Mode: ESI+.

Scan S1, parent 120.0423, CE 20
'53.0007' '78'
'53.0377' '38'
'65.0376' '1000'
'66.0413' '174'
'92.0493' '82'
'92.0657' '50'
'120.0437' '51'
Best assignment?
The ion is C7H6NO+. Retention 6.0 min.
Peaks: 53.0007: C3HO+ loss of C4H5N; 65.0376: C5H5+ loss of C2HNO; 92.0493: C6H6N+ loss of CO; 120.0437: C7H6NO+ precursor

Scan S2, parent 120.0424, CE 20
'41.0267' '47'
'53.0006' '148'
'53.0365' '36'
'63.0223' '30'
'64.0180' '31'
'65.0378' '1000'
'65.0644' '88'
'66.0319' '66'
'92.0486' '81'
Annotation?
The ion is C7H6NO+. Retention 6.0 min.
Peaks: 53.0006: C3HO+ loss of C4H5N; 65.0378: C5H5+ loss of C2HNO; 66.0319: C4H4N+ loss of C3H2O; 92.0486: C6H6N+ loss of CO

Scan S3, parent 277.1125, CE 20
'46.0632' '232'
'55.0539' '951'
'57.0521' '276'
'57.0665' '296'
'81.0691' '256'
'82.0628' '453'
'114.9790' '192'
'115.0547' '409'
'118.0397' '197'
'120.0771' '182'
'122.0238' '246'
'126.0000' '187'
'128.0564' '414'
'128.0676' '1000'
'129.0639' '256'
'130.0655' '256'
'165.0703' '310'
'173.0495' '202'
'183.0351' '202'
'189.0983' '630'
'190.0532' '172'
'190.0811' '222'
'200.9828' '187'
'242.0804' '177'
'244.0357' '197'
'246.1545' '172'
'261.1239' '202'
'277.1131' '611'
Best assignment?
The ion is C12H18N2NaO4+. Another ion of the same compound would help confirm this. Retention 6.0 min.
Peaks: 46.0632: C2H8N+; 55.0539: C4H7+; 81.0691: C6H9+ loss of C6H9N2NaO4; 82.0628: C3H9NNa+ loss of C9H9NO4; 115.0547: C9H7+ loss of C3H11N2NaO4; 120.0771: C6H11NNa+ loss of C6H7NO4; 122.0238: C6H4NO2+ loss of C6H14NNaO2; 128.0676: C4H11NNaO2+ loss of C8H7NO2; 130.0655: C9H8N+ loss of C3H10NNaO4; 183.0351: C5H8N2NaO4+ loss of C7H10; 189.0983: C9H14N2NaO+ loss of C3H4O3; 190.0811: C9H13NNaO2+ loss of C3H5NO2; 277.1131: C12H18N2NaO4+ precursor

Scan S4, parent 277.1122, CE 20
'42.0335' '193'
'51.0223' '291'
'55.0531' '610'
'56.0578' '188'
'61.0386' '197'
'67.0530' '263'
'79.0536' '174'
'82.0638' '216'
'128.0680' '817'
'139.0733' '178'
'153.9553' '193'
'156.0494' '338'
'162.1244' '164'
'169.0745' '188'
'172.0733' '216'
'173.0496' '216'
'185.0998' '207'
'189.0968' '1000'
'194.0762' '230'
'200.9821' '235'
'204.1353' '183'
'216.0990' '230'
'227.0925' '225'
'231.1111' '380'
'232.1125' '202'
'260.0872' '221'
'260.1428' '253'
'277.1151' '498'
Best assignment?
The ion is C12H18N2NaO4+. Another ion of the same compound would help confirm this. Retention 6.0 min.
Peaks: 42.0335: C2H4N+; 51.0223: C4H3+; 55.0531: C4H7+; 79.0536: C6H7+ loss of C6H11N2NaO4; 128.0680: C4H11NNaO2+ loss of C8H7NO2; 162.1244: C9H17NNa+ loss of C3HNO4; 189.0968: C9H14N2NaO+ loss of C3H4O3; 194.0762: C8H13NNaO3+ loss of C4H5NO; 216.0990: C11H15NNaO2+ loss of CH3NO2; 231.1111: C11H16N2NaO2+ loss of CH2O2; 260.0872: C12H15NNaO4+ loss of NH3; 277.1151: C12H18N2NaO4+ precursor

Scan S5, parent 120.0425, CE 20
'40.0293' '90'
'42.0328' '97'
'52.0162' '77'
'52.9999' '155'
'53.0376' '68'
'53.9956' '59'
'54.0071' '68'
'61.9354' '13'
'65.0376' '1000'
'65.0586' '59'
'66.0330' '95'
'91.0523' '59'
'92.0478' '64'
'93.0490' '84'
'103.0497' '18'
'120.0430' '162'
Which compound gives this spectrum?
The ion is C7H6NO+. Retention 6.0 min.
Peaks: 52.0162: C3H2N+ loss of C4H4O; 53.0376: C4H5+ loss of C3HNO; 53.9956: C2NO+ loss of C5H6; 65.0376: C5H5+ loss of C2HNO; 66.0330: C4H4N+ loss of C3H2O; 92.0478: C6H6N+ loss of CO; 120.0430: C7H6NO+ precursor

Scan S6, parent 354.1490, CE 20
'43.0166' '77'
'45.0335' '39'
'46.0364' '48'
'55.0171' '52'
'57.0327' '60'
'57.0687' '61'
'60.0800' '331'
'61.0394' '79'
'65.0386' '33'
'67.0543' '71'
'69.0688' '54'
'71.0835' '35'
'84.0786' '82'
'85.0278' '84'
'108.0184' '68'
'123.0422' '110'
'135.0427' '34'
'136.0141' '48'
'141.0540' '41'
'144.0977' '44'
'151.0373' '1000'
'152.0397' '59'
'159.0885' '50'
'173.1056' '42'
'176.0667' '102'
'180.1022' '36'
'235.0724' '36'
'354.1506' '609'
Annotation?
The ion is C17H24NO7+. Retention 6.1 min.
Peaks: 43.0166: C2H3O+; 55.0171: C3H3O+; 57.0327: C3H5O+; 57.0687: C4H9+; 60.0800: C3H10N+; 67.0543: C5H7+; 69.0688: C5H9+; 84.0786: C5H10N+; 85.0278: C4H5O2+; 123.0422: C7H7O2+; 141.0540: C7H9O3+; 151.0373: C8H7O3+; 354.1506: C17H24NO7+ precursor

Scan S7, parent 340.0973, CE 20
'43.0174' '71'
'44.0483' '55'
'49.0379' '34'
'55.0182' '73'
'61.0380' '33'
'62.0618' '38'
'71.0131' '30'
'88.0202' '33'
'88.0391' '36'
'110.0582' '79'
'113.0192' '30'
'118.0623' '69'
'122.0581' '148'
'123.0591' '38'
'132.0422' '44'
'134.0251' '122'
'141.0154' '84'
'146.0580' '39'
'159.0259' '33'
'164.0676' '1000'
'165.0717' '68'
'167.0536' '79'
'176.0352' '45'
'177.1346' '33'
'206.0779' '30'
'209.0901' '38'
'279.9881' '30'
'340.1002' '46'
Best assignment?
Ion C15H18NO8+, likely [M+H]+ of C15H17NO8; structure open. Likely class: Organooxygen compounds. Retention 6.1 min.
Chance of each structure for C15H17NO8 [M+H]+: O=C1CCc2cc(OC3OC(C(=O)O)C(O)C(O)C3O)ccc2N1 (0.18); C=CC(=O)Nc1ccc(OC2OC(C(=O)O)C(O)C(O)C2O)cc1 (0.06); O=C1CCc2ccc(OC3OC(C(=O)O)C(O)C(O)C3O)cc2N1 (in silico) (0.03); not listed (0.73)
Peaks: 43.0174: C2H3O+; 44.0483: C2H6N+; 55.0182: C3H3O+; 110.0582: C6H8NO+; 122.0581: C7H8NO+; 132.0422: C8H6NO+; 167.0536: C5H11O6+ loss of C10H7NO2; 176.0352: C9H6NO3+ loss of C6H12O5; 340.1002: C15H18NO8+ precursor

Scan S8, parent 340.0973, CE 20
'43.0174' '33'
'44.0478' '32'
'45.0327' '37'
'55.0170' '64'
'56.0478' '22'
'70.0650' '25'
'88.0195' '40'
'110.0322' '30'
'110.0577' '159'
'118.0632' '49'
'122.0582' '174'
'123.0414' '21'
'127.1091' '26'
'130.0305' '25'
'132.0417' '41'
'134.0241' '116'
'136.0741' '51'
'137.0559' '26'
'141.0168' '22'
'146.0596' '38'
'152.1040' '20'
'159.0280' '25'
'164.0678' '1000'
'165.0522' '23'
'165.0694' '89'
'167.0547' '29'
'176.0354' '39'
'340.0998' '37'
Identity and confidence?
Ion C15H18NO8+, likely [M+H]+ of C15H17NO8; structure open. Likely class: Organooxygen compounds. Retention 6.1 min.
Chance of each structure for C15H17NO8 [M+H]+: O=C1CCc2cc(OC3OC(C(=O)O)C(O)C(O)C3O)ccc2N1 (0.18); C=CC(=O)Nc1ccc(OC2OC(C(=O)O)C(O)C(O)C2O)cc1 (0.06); O=C1CCc2ccc(OC3OC(C(=O)O)C(O)C(O)C3O)cc2N1 (in silico) (0.03); not listed (0.73)
Peaks: 55.0170: C3H3O+; 110.0577: C6H8NO+; 118.0632: C8H8N+; 122.0582: C7H8NO+; 134.0241: C7H4NO2+; 136.0741: C8H10NO+; 340.0998: C15H18NO8+ precursor

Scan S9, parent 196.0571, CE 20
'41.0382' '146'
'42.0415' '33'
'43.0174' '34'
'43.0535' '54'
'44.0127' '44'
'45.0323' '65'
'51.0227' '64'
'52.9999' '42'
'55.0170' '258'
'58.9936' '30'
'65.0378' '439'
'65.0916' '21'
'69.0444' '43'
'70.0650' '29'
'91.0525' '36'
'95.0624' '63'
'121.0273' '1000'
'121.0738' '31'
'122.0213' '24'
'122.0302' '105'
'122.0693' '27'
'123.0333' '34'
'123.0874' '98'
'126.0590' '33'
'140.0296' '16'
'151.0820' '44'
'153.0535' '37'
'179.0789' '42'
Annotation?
The ion is C9H10NO4+. Retention 6.1 min.
Peaks: 41.0382: C3H5+ loss of C6H5NO4; 43.0535: C3H7+ loss of C6H3NO4; 44.0127: CH2NO+ loss of C8H8O3; 45.0323: C2H5O+ loss of C7H5NO3; 51.0227: C4H3+ loss of C5H7NO4; 55.0170: C3H3O+ loss of C6H7NO3; 65.0378: C5H5+ loss of C4H5NO4; 121.0273: C7H5O2+ loss of C2H5NO2

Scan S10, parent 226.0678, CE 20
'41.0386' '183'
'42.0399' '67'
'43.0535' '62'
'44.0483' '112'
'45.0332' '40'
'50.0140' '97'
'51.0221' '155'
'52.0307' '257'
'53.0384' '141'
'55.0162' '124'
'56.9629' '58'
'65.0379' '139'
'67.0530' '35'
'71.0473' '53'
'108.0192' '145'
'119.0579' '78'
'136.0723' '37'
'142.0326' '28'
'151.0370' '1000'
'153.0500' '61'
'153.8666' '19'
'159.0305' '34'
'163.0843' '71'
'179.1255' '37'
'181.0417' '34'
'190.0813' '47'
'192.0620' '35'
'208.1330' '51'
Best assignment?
Ion C10H12NO5+, likely [M+H]+ of C10H11NO5; structure open. Likely class: Carboxylic acids and derivatives. Retention 6.2 min.
Chance of each structure for C10H11NO5 [M+H]+: 3-Methoxy-4-hydroxyhippuric acid, COc1cc(C(=O)NCC(=O)O)ccc1O (0.45); CNC(=O)OCC1=CC(=O)C=C(OC)C1=O (0.04); COc1ccc(C(=O)NCC(=O)O)cc1O (0.03); not listed (0.48)
Peaks: 41.0386: C3H5+ loss of C7H7NO5; 43.0535: C3H7+ loss of C7H5NO5; 44.0483: C2H6N+ loss of C8H6O5; 51.0221: C4H3+ loss of C6H9NO5; 53.0384: C4H5+ loss of C6H7NO5; 55.0162: C3H3O+ loss of C7H9NO4; 65.0379: C5H5+ loss of C5H7NO5; 71.0473: C4H7O+ loss of C6H5NO4; 151.0370: C8H7O3+ loss of C2H5NO2

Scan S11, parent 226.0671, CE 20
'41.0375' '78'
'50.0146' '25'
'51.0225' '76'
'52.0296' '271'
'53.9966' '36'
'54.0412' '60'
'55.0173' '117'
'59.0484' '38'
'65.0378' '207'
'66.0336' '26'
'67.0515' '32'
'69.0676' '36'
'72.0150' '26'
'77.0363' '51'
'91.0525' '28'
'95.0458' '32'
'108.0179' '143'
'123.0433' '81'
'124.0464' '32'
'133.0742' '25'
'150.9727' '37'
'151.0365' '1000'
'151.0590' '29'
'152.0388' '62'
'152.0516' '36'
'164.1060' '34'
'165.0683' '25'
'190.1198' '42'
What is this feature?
The ion is C10H12NO5+. Likely class: Carboxylic acids and derivatives. Retention 6.2 min.
Peaks: 41.0375: C3H5+ loss of C7H7NO5; 51.0225: C4H3+ loss of C6H9NO5; 55.0173: C3H3O+ loss of C7H9NO4; 65.0378: C5H5+ loss of C5H7NO5; 77.0363: C6H5+ loss of C4H7NO5; 123.0433: C7H7O2+ loss of C3H5NO3; 151.0365: C8H7O3+ loss of C2H5NO2

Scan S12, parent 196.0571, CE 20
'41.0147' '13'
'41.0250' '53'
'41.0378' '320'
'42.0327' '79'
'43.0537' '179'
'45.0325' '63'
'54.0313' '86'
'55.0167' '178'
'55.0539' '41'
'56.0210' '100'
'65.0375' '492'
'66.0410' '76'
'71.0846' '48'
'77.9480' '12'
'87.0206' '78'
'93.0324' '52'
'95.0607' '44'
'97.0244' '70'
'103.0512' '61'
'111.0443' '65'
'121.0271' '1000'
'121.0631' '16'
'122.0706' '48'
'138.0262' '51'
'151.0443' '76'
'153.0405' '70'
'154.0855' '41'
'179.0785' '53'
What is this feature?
The ion is C9H10NO4+. Retention 6.2 min.
Peaks: 41.0378: C3H5+ loss of C6H5NO4; 42.0327: C2H4N+ loss of C7H6O4; 43.0537: C3H7+ loss of C6H3NO4; 45.0325: C2H5O+ loss of C7H5NO3; 55.0167: C3H3O+ loss of C6H7NO3; 55.0539: C4H7+ loss of C5H3NO4; 65.0375: C5H5+ loss of C4H5NO4; 93.0324: C6H5O+ loss of C3H5NO3; 111.0443: C6H7O2+ loss of C3H3NO2; 121.0271: C7H5O2+ loss of C2H5NO2

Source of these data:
Organism or sample type: Homo sapiens
Instrument: Bruker TIMS tof MS
Material: urine
Extract: untreated raw urine
Sample metadata: factor: Metabolite peak Area; chromatography: Reversed phase; Bruker Intensity Solo 1.8 C18-2 (2.1 × 100 mm 1.8 μm 90 Å); sample source: Urine
Data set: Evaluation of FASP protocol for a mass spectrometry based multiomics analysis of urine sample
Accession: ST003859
